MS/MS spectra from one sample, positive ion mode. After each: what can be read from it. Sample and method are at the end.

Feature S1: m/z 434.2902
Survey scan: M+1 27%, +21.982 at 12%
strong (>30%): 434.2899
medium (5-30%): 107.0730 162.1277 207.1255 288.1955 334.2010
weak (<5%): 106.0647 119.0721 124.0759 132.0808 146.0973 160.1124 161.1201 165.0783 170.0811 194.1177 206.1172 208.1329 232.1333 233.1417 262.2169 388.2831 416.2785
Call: The ion is C25H40NO5+. Estimated probability 0.98. RT 11.6 min. Energy setting: 32.
Peaks:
106.0647: C7H8N+
107.0730: C7H9N+•
124.0759: C7H10NO+
132.0808: C9H10N+
146.0973: C10H12N+
160.1124: C11H14N+
162.1277: C11H16N+
170.0811: C8H12NO3+
194.1177: C11H16NO2+
206.1172: C12H16NO2+
207.1255: C12H17NO2+•
208.1329: C12H18NO2+
232.1333: C14H18NO2+
233.1417: C14H19NO2+•
262.2169: C17H28NO+
288.1955: C18H26NO2+
334.2010: C19H28NO4+
416.2785: C25H38NO4+ loss of H2O
434.2899: C25H40NO5+ (precursor)

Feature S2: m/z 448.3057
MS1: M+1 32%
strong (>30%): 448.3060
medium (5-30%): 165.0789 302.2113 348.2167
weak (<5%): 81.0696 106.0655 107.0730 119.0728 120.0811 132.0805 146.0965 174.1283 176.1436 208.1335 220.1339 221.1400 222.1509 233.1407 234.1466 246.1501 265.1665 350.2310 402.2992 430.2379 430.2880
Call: The ion is C26H42NO5+. Estimated probability 0.97. RT 11.6 min. Energy setting: 32.
Peaks:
81.0696: C6H9+
106.0655: C7H8N+
107.0730: C7H9N+•
119.0728: C8H9N+•
120.0811: C8H10N+
132.0805: C9H10N+
146.0965: C10H12N+
165.0789: C9H11NO2+•
174.1283: C12H16N+
176.1436: C12H18N+
208.1335: C12H18NO2+
220.1339: C13H18NO2+
233.1407: C14H19NO2+•
302.2113: C19H28NO2+
348.2167: C20H30NO4+
402.2992: C25H40NO3+ loss of CH2O2
448.3060: C26H42NO5+ (precursor)

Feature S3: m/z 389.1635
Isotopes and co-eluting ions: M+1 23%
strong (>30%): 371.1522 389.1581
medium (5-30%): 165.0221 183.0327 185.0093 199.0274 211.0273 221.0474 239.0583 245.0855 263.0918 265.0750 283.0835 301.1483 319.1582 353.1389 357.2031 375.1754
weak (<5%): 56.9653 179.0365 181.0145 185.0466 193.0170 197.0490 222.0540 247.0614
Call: Unassigned. RT 11.6 min. Energy setting: 32.

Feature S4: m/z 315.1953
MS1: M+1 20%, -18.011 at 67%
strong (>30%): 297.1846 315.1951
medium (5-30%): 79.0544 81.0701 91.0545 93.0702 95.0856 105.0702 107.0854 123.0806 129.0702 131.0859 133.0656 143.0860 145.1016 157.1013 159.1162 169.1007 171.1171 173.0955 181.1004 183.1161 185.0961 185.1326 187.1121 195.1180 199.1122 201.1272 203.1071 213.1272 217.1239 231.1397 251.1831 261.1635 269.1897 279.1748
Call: The ion is C20H27O3+. Estimated probability 1.00. RT 11.6 min. Energy setting: 32.
Peaks:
79.0544: C6H7+
81.0701: C6H9+
91.0545: C7H7+
93.0702: C7H9+
95.0856: C7H11+
105.0702: C8H9+
107.0854: C8H11+
123.0806: C8H11O+
129.0702: C10H9+
131.0859: C10H11+
133.0656: C9H9O+
143.0860: C11H11+
145.1016: C11H13+
157.1013: C12H13+
159.1162: C12H15+
169.1007: C13H13+
171.1171: C13H15+
173.0955: C12H13O+
181.1004: C14H13+
183.1161: C14H15+
185.0961: C13H13O+
185.1326: C14H17+
187.1121: C13H15O+
199.1122: C14H15O+
201.1272: C14H17O+
203.1071: C13H15O2+
213.1272: C15H17O+
261.1635: C20H21+ loss of 3 H2O
269.1897: C19H25O+ loss of CH2O2
279.1748: C20H23O+ loss of 2 H2O
297.1846: C20H25O2+ loss of H2O
315.1951: C20H27O3+ (precursor)

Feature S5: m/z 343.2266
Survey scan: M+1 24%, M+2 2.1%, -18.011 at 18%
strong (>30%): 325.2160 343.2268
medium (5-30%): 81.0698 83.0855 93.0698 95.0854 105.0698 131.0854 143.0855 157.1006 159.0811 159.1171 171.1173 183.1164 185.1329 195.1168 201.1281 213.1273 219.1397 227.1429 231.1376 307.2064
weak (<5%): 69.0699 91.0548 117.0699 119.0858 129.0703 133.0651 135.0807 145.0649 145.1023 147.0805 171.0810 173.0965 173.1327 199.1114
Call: The ion is C22H31O3+. Estimated probability 1.00. RT 11.6 min. Energy setting: 32.
Peaks:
69.0699: C5H9+
81.0698: C6H9+
83.0855: C6H11+
91.0548: C7H7+
93.0698: C7H9+
95.0854: C7H11+
105.0698: C8H9+
117.0699: C9H9+
119.0858: C9H11+
129.0703: C10H9+
131.0854: C10H11+
133.0651: C9H9O+
135.0807: C9H11O+
143.0855: C11H11+
145.0649: C10H9O+
147.0805: C10H11O+
157.1006: C12H13+
159.0811: C11H11O+
159.1171: C12H15+
171.0810: C12H11O+
171.1173: C13H15+
173.0965: C12H13O+
173.1327: C13H17+
183.1164: C14H15+
185.1329: C14H17+
195.1168: C15H15+
199.1114: C14H15O+
201.1281: C14H17O+
213.1273: C15H17O+
227.1429: C16H19O+
231.1376: C15H19O2+
307.2064: C22H27O+ loss of 2 H2O
325.2160: C22H29O2+ loss of H2O
343.2268: C22H31O3+ (precursor)

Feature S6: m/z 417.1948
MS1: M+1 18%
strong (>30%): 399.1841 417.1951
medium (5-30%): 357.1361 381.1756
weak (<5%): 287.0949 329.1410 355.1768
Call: Level 4: C21H25FN4O4 | [M+H]+. RT 11.6 min. Energy setting: 32.
Peaks:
287.0949: C14H12FN4O2+
357.1361: C18H18FN4O3+ loss of C3H8O
399.1841: C21H24FN4O3+ loss of H2O
417.1951: C21H26FN4O4+ (precursor)

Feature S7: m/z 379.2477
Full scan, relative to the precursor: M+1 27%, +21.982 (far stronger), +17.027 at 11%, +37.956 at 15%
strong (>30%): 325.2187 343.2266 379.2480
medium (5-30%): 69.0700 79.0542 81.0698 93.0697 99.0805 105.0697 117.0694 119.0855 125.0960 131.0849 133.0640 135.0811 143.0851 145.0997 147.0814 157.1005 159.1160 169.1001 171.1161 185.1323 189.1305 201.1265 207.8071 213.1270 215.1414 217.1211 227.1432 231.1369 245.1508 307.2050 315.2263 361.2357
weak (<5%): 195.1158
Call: The ion is C22H35O5+. Estimated probability 1.00. RT 11.6 min. Energy setting: 32.
Peaks:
69.0700: C5H9+
79.0542: C6H7+
81.0698: C6H9+
93.0697: C7H9+
99.0805: C6H11O+
105.0697: C8H9+
117.0694: C9H9+
119.0855: C9H11+
125.0960: C8H13O+
131.0849: C10H11+
133.0640: C9H9O+
135.0811: C9H11O+
143.0851: C11H11+
147.0814: C10H11O+
157.1005: C12H13+
159.1160: C12H15+
171.1161: C13H15+
185.1323: C14H17+
307.2050: C22H27O+ loss of H8O4
343.2266: C22H31O3+ loss of 2 H2O
379.2480: C22H35O5+ (precursor)

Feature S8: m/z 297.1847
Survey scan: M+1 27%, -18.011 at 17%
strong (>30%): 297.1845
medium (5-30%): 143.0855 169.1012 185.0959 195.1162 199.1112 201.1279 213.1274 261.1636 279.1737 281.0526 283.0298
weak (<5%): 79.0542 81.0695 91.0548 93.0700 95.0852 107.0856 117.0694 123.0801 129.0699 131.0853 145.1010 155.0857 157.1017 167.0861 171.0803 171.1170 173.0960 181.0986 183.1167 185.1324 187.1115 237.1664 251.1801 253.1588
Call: The ion is C20H25O2+. Estimated probability 1.00. RT 11.6 min. Energy setting: 32.
Peaks:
79.0542: C6H7+
81.0695: C6H9+
91.0548: C7H7+
93.0700: C7H9+
95.0852: C7H11+
107.0856: C8H11+
117.0694: C9H9+
123.0801: C8H11O+
129.0699: C10H9+
131.0853: C10H11+
143.0855: C11H11+
145.1010: C11H13+
155.0857: C12H11+
157.1017: C12H13+
167.0861: C13H11+
169.1012: C13H13+
171.0803: C12H11O+
171.1170: C13H15+
173.0960: C12H13O+
183.1167: C14H15+
185.0959: C13H13O+
185.1324: C14H17+
187.1115: C13H15O+
195.1162: C15H15+
199.1112: C14H15O+ loss of C6H10O
201.1279: C14H17O+ loss of C6H8O
213.1274: C15H17O+ loss of C5H8O
251.1801: C19H23+ loss of CH2O2
253.1588: C18H21O+ loss of C2H4O
261.1636: C20H21+ loss of 2 H2O
279.1737: C20H23O+ loss of H2O
297.1845: C20H25O2+ (precursor)

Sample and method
Organism or sample type: Homo sapiens
MS platform: Thermo Q Exactive HF-X Orbitrap
Clinical group: normal semen quality
Material: seminal plasma
Birth outcome: Live birth
Sample metadata: chromatography: Reversed phase; Acquity UPLC HSS T3 C18 (100 x 2.1mm, 1.8um); seminal quality: NSQ
Project: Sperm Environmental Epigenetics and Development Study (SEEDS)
